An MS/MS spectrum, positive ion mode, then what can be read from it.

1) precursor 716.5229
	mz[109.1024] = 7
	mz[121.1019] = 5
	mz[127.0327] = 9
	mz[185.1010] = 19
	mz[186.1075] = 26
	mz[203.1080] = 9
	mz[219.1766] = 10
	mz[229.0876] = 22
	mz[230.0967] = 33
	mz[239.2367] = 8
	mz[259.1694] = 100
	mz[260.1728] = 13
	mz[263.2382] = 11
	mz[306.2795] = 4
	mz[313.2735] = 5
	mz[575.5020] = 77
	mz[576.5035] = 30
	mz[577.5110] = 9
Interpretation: phosphatidylethanolamine; PE 34:2; C39H74NO8P; [M+H]+. Retention 490 s.
Peaks:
- 109.1024 C8H13+
- 121.1019 C9H13+
- 203.1080 C13H15O2+
- 219.1766 C15H23O+
- 229.0876 C14H13O3+
- 230.0967 C17H12N+
- 239.2367 C16H31O+
- 259.1694 C17H23O2+
- 263.2382 C18H31O+
- 306.2795 C20H36NO+
- 313.2735 C19H37O3+
- 575.5020 C37H67O4+

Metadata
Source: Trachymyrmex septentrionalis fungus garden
MS platform: maXis
Material: fungus garden
Method: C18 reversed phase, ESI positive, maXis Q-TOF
Extract: dichloromethane:methanol 2:1
Study: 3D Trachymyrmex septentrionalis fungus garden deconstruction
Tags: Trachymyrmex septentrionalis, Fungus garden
